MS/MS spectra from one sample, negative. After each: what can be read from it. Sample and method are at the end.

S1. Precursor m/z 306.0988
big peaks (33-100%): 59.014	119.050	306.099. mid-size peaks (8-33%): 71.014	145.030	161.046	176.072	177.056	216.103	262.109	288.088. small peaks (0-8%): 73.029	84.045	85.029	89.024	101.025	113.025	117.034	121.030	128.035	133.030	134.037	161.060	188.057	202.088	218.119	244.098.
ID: Fragments: 262.109 C14H16NO4-, 177.056 C10H9O3-, 119.050 C8H7O-, 59.014 C2H3O2-. Best ion formula, uncertain: C15H16NO6-. Confidence 0.59. Energy setting: 27.5.

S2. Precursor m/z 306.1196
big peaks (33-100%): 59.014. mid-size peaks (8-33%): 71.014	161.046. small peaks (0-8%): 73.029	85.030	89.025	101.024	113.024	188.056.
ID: Assigned ions: 161.046 C6H9O5-, 59.014 C2H3O2-. Linamarin, CC(C)(C#N)OC1OC(CO)C(O)C(O)C1O or a close isomer (C10H17NO6, [M+CH3COO]-). Likely class: Organooxygen compounds. Confidence 0.97. Energy setting: 27.5.
Structure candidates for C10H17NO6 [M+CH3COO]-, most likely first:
- 0.97 Linamarin, CC(C)(C#N)OC1OC(CO)C(O)C(O)C1O
- 0.03 something else

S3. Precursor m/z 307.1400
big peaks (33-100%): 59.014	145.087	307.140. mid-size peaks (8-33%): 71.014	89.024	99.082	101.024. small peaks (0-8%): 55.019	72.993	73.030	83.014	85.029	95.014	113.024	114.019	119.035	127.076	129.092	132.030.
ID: Main product ions: 145.087 C7H13O3-, 99.082 C6H11O-, 71.014 C3H3O2-, 59.014 C2H3O2-. Composition C13H23O8-; not identified further. Likely class: Fatty Acyls. Confidence 1.00. Energy setting: 27.5.

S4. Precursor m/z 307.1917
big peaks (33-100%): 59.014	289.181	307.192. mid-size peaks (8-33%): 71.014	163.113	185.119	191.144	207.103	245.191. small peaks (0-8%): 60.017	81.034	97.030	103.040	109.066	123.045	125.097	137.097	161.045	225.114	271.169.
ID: Assigned ions: 289.181 C18H25O3-, 59.014 C2H3O2-. Likely formula C18H28O4 ([M-H]-, ion C18H27O4-). Confidence 0.97. Energy setting: 27.5.

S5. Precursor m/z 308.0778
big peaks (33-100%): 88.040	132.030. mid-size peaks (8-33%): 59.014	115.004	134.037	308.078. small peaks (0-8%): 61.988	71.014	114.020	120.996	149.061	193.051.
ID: Main product ions: 132.030 C4H6NO4-, 115.004 C4H3O4-, 114.020 C4H4NO3-, 88.040 C3H6NO2-, 71.014 C3H3O2-, 59.014 C2H3O2-. Likely formula C14H15NO7 ([M-H]-, ion C14H14NO7-). Likely class: Carboxylic acids and derivatives. Confidence 1.00. Energy setting: 27.5.
Structure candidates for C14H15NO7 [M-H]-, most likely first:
- 0.34 Feruloylaspartic acid, COc1cc(C=CC(=O)NC(CC(=O)O)C(=O)O)ccc1O
- 0.66 something else

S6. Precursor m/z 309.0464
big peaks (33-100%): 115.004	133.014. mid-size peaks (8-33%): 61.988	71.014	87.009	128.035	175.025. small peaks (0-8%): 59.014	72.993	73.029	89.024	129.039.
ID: Assigned ions: 133.014 C4H5O5-, 115.004 C4H3O4-. Best ion formula, uncertain: C10H13O11-. Confidence 0.82. Energy setting: 27.5.

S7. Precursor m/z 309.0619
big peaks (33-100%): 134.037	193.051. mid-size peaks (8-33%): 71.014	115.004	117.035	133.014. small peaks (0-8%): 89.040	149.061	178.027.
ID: Main product ions: 193.051 C10H9O4-, 133.014 C4H5O5-, 71.014 C3H3O2-. C14H14O8, seen as [M-H]-. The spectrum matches feruloyl malate, COc1cc(C=CC(=O)OC(CC(=O)O)C(=O)O)ccc1O (MSI level 2). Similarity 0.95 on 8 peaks. Energy setting: 27.5.

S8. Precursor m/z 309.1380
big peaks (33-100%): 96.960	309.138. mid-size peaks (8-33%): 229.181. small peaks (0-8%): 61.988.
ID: Assigned ions: 229.181 C13H25O3-, 96.960 HO4S-. Likely formula C13H26O6S ([M-H]-, ion C13H25O6S-). Confidence 0.97. Energy setting: 27.5.

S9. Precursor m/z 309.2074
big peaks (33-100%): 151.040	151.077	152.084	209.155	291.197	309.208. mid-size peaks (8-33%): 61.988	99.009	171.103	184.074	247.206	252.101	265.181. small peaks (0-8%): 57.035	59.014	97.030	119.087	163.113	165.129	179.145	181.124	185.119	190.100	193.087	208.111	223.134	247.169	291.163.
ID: Peaks explained: 291.197 C18H27O3-, 265.181 C16H25O3-, 209.155 C13H21O2-, 171.103 C9H15O3-, 151.077 C9H11O2-, 151.040 C8H7O3-. Composition C18H29O4-; not identified further. Confidence 1.00. Energy setting: 27.5.

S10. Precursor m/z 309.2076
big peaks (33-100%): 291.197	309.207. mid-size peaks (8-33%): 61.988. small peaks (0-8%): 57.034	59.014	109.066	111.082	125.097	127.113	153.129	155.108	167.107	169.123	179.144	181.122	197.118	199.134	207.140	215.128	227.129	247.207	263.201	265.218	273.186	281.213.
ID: Assigned ions: 291.197 C18H27O3-, 273.186 C18H25O2-, 247.207 C17H27O-, 181.122 C11H17O2-, 153.129 C10H17O-, 111.082 C7H11O-. Composition C18H29O4-; not identified further. Likely class: Fatty Acyls. Confidence 1.00. Energy setting: 27.5.

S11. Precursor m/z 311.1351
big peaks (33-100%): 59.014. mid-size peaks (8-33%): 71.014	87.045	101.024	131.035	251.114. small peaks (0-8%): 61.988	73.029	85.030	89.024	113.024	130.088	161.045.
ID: Composition C12H23O9-; not identified further. Confidence 1.00. Energy setting: 27.5.

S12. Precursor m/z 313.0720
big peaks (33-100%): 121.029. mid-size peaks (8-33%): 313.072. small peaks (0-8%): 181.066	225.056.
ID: Peaks explained: 225.056 C14H9O3-, 181.066 C13H9O-, 121.029 C7H5O2-. Likely formula C17H14O6 ([M-H]-, ion C17H13O6-). Confidence 0.98. Energy setting: 27.5.

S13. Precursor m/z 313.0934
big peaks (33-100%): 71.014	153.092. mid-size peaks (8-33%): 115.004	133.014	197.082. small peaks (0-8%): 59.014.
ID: Fragments: 197.082 C10H13O4-, 153.092 C9H13O2-, 115.004 C4H3O4-, 71.014 C3H3O2-. Composition C14H17O8-; not identified further. Confidence 1.00. Energy setting: 27.5.

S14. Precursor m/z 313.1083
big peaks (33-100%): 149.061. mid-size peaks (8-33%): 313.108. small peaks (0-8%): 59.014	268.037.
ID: Fragment formulas: 149.061 C9H9O2-, 59.014 C2H3O2-. Likely formula C18H18O5 ([M-H]-, ion C18H17O5-). Confidence 0.90. Energy setting: 27.5.

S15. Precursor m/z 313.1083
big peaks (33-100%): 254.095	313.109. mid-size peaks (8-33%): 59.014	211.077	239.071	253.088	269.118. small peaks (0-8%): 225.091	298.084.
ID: Fragments: 269.118 C17H17O3-, 239.071 C15H11O3-. Composition C18H17O5-; not identified further. Confidence 0.99. Energy setting: 27.5.

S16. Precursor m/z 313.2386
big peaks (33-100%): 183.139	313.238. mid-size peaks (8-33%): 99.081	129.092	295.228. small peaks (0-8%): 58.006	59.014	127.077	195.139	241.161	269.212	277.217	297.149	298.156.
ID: Fragment formulas: 295.228 C18H31O3-, 277.217 C18H29O2-, 195.139 C12H19O2-, 183.139 C11H19O2-, 129.092 C7H13O2-, 99.081 C6H11O-. FA 18:1;O2, C18H34O4, [M-H]- (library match). The places of the oxygens and of any double bond are not determined. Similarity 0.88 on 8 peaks. Energy setting: 27.5.

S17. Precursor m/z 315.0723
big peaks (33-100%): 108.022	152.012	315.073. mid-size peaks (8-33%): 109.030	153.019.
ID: Assigned ions: 153.019 C7H5O4-, 109.030 C6H5O2-. Likely formula C13H16O9 ([M-H]-, ion C13H15O9-). Likely class: Organooxygen compounds. Confidence 1.00. Energy setting: 27.5.
Structure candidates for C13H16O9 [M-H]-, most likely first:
- 0.15 gentisic acid 5-O-beta-glucoside, O=C(O)c1cc(OC2OC(CO)C(O)C(O)C2O)ccc1O
- 0.04 Protocatechuic acid 4-O-beta-glucoside, O=C(O)c1ccc(OC2OC(CO)C(O)C(O)C2O)c(O)c1
- 0.03 2,3-dihydroxybenzoic acid 3-O-glucoside, O=C(O)c1cccc(OC2OC(CO)C(O)C(O)C2O)c1O
- 0.03 2,5-dihydroxybenzoic acid 2-O-glucoside, O=C(O)c1cc(O)ccc1OC1OC(CO)C(O)C(O)C1O
- 0.75 something else

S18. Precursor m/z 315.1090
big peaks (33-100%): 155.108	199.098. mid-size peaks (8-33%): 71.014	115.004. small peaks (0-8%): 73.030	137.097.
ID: Likely formula C14H20O8 ([M-H]-, ion C14H19O8-). Confidence 0.99. Energy setting: 27.5.

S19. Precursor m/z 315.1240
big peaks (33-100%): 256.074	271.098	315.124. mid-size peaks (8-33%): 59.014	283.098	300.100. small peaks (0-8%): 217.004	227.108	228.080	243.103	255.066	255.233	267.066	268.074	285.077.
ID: Peaks explained: 283.098 C17H15O4-, 271.098 C16H15O4-. Likely formula C18H20O5 ([M-H]-, ion C18H19O5-). Confidence 0.99. Energy setting: 27.5.

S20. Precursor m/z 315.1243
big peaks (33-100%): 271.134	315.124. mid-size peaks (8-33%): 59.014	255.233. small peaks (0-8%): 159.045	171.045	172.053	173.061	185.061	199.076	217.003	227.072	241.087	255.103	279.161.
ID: Fragments: 271.134 C17H19O3-, 173.061 C11H9O2-, 59.014 C2H3O2-. Likely formula C18H20O5 ([M-H]-, ion C18H19O5-). Confidence 0.95. Energy setting: 27.5.
Structure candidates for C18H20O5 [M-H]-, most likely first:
- 0.14 CC1(C)C(=O)CCC2(C)c3cc(C(=O)O)c(O)cc3C(=O)CC12 (in silico)
- 0.86 something else

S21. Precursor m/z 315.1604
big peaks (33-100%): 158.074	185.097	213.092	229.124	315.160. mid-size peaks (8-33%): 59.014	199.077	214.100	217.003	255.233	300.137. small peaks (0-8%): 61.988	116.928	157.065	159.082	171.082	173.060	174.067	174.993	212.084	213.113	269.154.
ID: Fragment formulas: 229.124 C15H17O2-, 213.092 C14H13O2-. Composition C19H23O4-; not identified further. Confidence 0.96. Energy setting: 27.5.

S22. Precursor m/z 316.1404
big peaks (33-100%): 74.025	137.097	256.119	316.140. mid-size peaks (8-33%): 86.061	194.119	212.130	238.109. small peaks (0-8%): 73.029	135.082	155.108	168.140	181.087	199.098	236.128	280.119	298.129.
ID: Fragment formulas: 256.119 C12H18NO5-, 74.025 C2H4NO2-. Composition C14H22NO7-; not identified further. Likely class: Carboxylic acids and derivatives. Confidence 0.99. Energy setting: 27.5.

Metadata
Organism listed for the study: Manihot esculenta
Instrument: Q Exactive
Project: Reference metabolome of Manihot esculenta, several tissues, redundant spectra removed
